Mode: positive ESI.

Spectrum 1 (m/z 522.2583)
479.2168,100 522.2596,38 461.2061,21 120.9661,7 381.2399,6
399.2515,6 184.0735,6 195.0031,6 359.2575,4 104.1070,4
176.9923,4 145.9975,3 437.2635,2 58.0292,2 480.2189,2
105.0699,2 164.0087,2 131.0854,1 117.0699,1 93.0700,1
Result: Ion formula C25H42NNaO7P+; adduct and structure open. Likely class: Glycerophospholipids. Confidence 0.97.
Annotated peaks: 522.2596 precursor | 479.2168 C23H37NaO7P+ (C2H5N lost) | 461.2061 C23H35NaO6P+ (C2H7NO lost) | 381.2399 C23H34NaO3+ | 195.0031 C3H9NaO6P+

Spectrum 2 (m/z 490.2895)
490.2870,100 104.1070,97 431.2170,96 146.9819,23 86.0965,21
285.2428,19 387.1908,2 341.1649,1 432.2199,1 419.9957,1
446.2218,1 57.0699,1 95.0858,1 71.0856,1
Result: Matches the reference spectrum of LPC 14:0: C22H46NO7P, ion [M+Na]+. Branching and the place of the chain on the backbone are not determined. Belongs to lysophosphatidylcholine. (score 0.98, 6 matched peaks).
Annotated peaks: 490.2870 precursor | 431.2170 C19H37NaO7P+ (C3H9N lost) | 387.1908 C17H33NaO6P+ | 285.2428 C17H33O3+ | 146.9819 C2H5NaO4P+ | 104.1070 C5H14NO+ | 86.0965 C5H12N+

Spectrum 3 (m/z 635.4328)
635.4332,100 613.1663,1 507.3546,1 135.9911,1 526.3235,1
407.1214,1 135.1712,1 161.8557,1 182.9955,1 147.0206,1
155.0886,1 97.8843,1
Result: No confident match or formula.

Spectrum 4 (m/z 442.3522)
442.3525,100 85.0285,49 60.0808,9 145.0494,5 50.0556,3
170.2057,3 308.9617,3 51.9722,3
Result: Fragments are those of a acylcarnitine. Mass fits CAR 18:1;O, C25H47NO5, as [M+H]+.
Annotated peaks: 442.3525 precursor | 145.0494 C6H9O4+ | 85.0285 C4H5O2+ | 60.0808 C3H10N+

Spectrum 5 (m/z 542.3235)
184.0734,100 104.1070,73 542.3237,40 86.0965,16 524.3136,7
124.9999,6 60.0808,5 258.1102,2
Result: Lipid: LPC 20:5 (C28H48NO7P, [M+H]+).
Annotated peaks: 542.3237 precursor | 524.3136 C28H47NO6P+ (H2O lost) | 184.0734 C5H15NO4P+ | 124.9999 C2H6O4P+ | 104.1070 C5H14NO+ | 86.0965 C5H12N+ | 60.0808 C3H10N+

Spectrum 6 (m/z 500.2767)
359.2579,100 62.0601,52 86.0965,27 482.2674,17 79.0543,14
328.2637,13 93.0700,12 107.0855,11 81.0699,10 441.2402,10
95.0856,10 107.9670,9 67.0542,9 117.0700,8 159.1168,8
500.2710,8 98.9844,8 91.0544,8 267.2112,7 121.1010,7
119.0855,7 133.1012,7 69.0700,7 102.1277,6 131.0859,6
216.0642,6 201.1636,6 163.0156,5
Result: LPE 20:5, C25H42NO7P, [M+H]+; lysophosphatidylethanolamine by its class-specific fragments.
Annotated peaks: 482.2674 C25H41NO6P+ (H2O lost) | 441.2402 C23H38O6P+ (C2H5NO lost) | 359.2579 C23H35O3+ | 328.2637 C22H34NO+ | 267.2112 C20H27+ | 216.0642 C5H15NO6P+ | 201.1636 C15H21+ | 163.0156 C5H8O4P+ | 159.1168 C12H15+ | 133.1012 C10H13+ | 131.0859 C10H11+ | 121.1010 C9H13+ | 119.0855 C9H11+ | 117.0700 C9H9+ | 107.0855 C8H11+ | 102.1277 C6H16N+ | 98.9844 H4O4P+ | 95.0856 C7H11+ | 93.0700 C7H9+ | 91.0544 C7H7+ | 81.0699 C6H9+ | 79.0543 C6H7+ | 69.0700 C5H9+ | 67.0542 C5H7+ | 62.0601 C2H8NO+

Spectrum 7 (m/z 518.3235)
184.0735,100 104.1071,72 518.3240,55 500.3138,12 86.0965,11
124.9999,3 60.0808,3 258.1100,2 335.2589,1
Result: Fragments are those of a lysophosphatidylcholine. Mass fits LPC 18:3, C26H48NO7P, as [M+H]+.
Annotated peaks: 518.3240 precursor | 500.3138 C26H47NO6P+ (H2O lost) | 184.0735 C5H15NO4P+ | 104.1071 C5H14NO+ | 86.0965 C5H12N+

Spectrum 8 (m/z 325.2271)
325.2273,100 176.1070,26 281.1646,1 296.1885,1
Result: Ion formula C21H29N2O+; adduct and structure open. Likely class: Benzene and substituted derivatives. Confidence 1.00.
Annotated peaks: 325.2273 precursor | 281.1646 C18H21N2O+ (C3H8 lost) | 176.1070 C11H14NO+

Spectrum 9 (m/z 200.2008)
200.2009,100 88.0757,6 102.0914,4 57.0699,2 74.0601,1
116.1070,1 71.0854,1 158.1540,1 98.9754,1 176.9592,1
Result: Likely formula C12H25NO ([M+H]+, ion C12H26NO+). Likely class: Fatty Acyls. Confidence 0.97.
Candidates for C12H25NO [M+H]+, with the chance of each: Dodecanamide, CCCCCCCCCCCC(N)=O 0.38 | N,N-Dimethyldecanamide, CCCCCCCCCC(=O)N(C)C 0.06 | not listed 0.56
Annotated peaks: 200.2009 precursor | 158.1540 C9H20NO+ (C3H6 lost) | 116.1070 C6H14NO+ (C6H12 lost) | 102.0914 C5H12NO+ (C7H14 lost) | 88.0757 C4H10NO+ | 74.0601 C3H8NO+ | 71.0854 C5H11+ | 57.0699 C4H9+

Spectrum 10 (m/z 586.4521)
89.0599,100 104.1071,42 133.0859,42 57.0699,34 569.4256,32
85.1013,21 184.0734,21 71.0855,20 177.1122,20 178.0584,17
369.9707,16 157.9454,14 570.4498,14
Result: Ion formula C29H64NO10+; adduct and structure open. Likely class: Organooxygen compounds. Confidence 1.00.
Annotated peaks: 569.4256 C29H61O10+ (NH3 lost) | 184.0734 C9H12O4+• | 177.1122 C8H17O4+ | 133.0859 C6H13O3+ | 89.0599 C4H9O2+ | 85.1013 C6H13+ | 71.0855 C5H11+ | 57.0699 C4H9+

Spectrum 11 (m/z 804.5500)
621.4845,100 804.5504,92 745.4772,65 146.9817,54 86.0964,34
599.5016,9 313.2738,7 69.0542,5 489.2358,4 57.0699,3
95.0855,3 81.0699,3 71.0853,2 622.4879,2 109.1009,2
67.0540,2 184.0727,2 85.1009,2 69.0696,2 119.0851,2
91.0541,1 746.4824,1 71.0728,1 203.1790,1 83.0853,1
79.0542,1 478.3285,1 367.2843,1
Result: Likely formula C44H80NO8P ([M+Na]+, ion C44H80NNaO8P+). Likely class: Glycerophospholipids. Confidence 0.92.
Annotated peaks: 804.5504 precursor | 745.4772 C41H71NaO8P+ (C3H9N lost) | 599.5016 C37H68NaO4+ | 313.2738 C19H37O3+ | 146.9817 C2H5NaO4P+ | 86.0964 C5H12N+

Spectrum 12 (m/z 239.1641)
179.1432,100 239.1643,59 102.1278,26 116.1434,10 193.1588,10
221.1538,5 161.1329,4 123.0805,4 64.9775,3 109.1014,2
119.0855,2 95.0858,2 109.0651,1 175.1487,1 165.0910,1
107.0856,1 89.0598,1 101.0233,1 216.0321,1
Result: Ion formula C14H23O3+; adduct and structure open. Confidence 1.00.
Annotated peaks: 239.1643 precursor | 221.1538 C14H21O2+ (H2O lost) | 193.1588 C13H21O+ (CH2O2 lost) | 179.1432 C12H19O+ (C2H4O2 lost)

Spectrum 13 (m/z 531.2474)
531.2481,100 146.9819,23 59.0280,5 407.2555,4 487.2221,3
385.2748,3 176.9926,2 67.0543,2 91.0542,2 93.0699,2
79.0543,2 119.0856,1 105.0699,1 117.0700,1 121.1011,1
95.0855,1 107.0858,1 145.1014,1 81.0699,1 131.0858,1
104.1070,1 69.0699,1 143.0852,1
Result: Ion formula C27H41NaO7P+; adduct and structure open. Another ion of the same compound would help confirm this. Confidence 0.92.
Annotated peaks: 531.2481 precursor | 487.2221 C25H37NaO6P+ (C2H4O lost) | 407.2555 C25H36NaO3+ | 385.2748 C25H37O3+ | 176.9926 C3H7NaO5P+ | 146.9819 C2H5NaO4P+ | 119.0856 C9H11+ | 105.0699 C8H9+ | 93.0699 C7H9+ | 91.0542 C7H7+ | 79.0543 C6H7+ | 67.0543 C5H7+

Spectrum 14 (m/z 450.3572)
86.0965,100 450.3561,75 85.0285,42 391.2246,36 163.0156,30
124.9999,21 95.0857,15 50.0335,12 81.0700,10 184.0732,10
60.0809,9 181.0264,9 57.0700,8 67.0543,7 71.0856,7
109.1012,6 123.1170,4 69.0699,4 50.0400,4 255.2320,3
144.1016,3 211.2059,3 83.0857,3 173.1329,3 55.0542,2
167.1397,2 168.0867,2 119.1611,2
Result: Ion formula C27H48NO4+; adduct and structure open. Confidence 0.90.
Annotated peaks: 450.3561 precursor | 123.1170 C9H15+ | 109.1012 C8H13+ | 95.0857 C7H11+ | 86.0965 C5H12N+ | 85.0285 C4H5O2+ | 81.0700 C6H9+ | 71.0856 C5H11+ | 69.0699 C5H9+ | 67.0543 C5H7+ | 60.0809 C3H10N+ | 57.0700 C4H9+

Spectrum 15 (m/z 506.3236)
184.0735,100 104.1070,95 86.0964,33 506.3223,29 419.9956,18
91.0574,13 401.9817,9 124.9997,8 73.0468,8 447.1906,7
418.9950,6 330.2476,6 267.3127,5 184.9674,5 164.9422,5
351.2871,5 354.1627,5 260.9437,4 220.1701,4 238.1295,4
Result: lysophosphatidylcholine; LPC 17:2; C25H48NO7P; [M+H]+.
Annotated peaks: 506.3223 precursor | 220.1701 C14H22NO+ | 184.0735 C5H15NO4P+ | 124.9997 C2H6O4P+ | 104.1070 C5H14NO+ | 86.0964 C5H12N+

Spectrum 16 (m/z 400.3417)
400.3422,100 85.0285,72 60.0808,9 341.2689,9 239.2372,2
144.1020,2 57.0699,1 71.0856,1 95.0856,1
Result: Ion formula C23H46NO4+; adduct and structure open. Likely class: Fatty Acyls. Confidence 1.00.
Annotated peaks: 400.3422 precursor | 341.2689 C20H37O4+ (C3H9N lost) | 85.0285 C4H5O2+ | 60.0808 C3H10N+

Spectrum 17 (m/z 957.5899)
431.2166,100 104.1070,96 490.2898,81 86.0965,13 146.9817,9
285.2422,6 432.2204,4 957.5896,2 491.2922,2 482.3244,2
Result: Ion formula C44H92N2NaO14P2+; adduct and structure open. Likely class: Glycerophospholipids. Confidence 0.98.
Annotated peaks: 957.5896 precursor | 490.2898 C22H46NNaO7P+ | 146.9817 C2H5NaO4P+ | 104.1070 C5H14NO+ | 86.0965 C5H12N+

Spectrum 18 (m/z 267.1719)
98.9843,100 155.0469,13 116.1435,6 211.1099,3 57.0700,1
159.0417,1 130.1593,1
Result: Tributyl phosphate, CCCCOP(=O)(OCCCC)OCCCC; C12H27O4P, [M+H]+. No standard was run. Likely class: Organic phosphoric acids and derivatives. Confidence 0.91.
Candidates for C12H27O4P [M+H]+, with the chance of each: Tributyl phosphate, CCCCOP(=O)(OCCCC)OCCCC 0.91 | not listed 0.09
Annotated peaks: 155.0469 C4H12O4P+ | 98.9843 H4O4P+

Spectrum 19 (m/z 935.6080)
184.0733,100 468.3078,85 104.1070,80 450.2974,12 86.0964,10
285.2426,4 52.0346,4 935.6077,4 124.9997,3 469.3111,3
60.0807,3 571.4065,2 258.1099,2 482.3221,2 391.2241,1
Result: Ion formula C44H93N2O14P2+; adduct and structure open. Likely class: Glycerophospholipids. Confidence 0.98.
Annotated peaks: 935.6077 precursor | 468.3078 C22H47NO7P+ | 450.2974 C22H45NO6P+ | 285.2426 C17H33O3+ | 184.0733 C5H15NO4P+ | 104.1070 C5H14NO+ | 86.0964 C5H12N+

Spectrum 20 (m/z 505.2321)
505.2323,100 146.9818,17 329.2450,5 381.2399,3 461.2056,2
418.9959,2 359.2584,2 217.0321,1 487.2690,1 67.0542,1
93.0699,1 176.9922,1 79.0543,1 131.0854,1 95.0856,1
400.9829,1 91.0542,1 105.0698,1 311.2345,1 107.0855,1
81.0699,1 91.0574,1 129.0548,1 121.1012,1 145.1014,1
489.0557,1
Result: Ion formula C25H39NaO7P+; adduct and structure open. Another ion of the same compound would help confirm this. Confidence 0.98.
Annotated peaks: 505.2323 precursor | 461.2056 C23H35NaO6P+ (C2H4O lost) | 381.2399 C23H34NaO3+ | 359.2584 C23H35O3+ | 329.2450 C20H34NaO2+ | 176.9922 C3H7NaO5P+ | 146.9818 C2H5NaO4P+ | 131.0854 C10H11+ | 105.0698 C8H9+ | 95.0856 C7H11+ | 93.0699 C7H9+ | 91.0542 C7H7+ | 79.0543 C6H7+ | 67.0542 C5H7+

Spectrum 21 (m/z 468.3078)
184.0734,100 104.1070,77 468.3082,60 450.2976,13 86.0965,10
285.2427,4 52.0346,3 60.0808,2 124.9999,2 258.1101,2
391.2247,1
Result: LPC 14:0, C22H46NO7P, [M+H]+; lysophosphatidylcholine by its class-specific fragments.
Annotated peaks: 468.3082 precursor | 450.2976 C22H45NO6P+ (H2O lost) | 285.2427 C17H33O3+ | 184.0734 C5H15NO4P+ | 104.1070 C5H14NO+ | 86.0965 C5H12N+

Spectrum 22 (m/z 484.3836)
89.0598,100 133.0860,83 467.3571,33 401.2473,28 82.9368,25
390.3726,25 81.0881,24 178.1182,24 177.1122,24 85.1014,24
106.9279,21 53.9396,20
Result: Likely formula C24H50O8 ([M+NH4]+, ion C24H54NO8+). Likely class: Organooxygen compounds. Confidence 0.92.
Candidates for C24H50O8 [M+NH4]+, with the chance of each: CCCCCCCCCCOCCOCCOCCOCCOCCOCCOCCO 0.49 | CC(C)CCCCCCCOCCOCCOCCOCCOCCOCCOCCO 0.04 | not listed 0.47
Annotated peaks: 467.3571 C24H51O8+ (NH3 lost) | 177.1122 C8H17O4+ | 133.0860 C6H13O3+ | 89.0598 C4H9O2+ | 85.1014 C6H13+
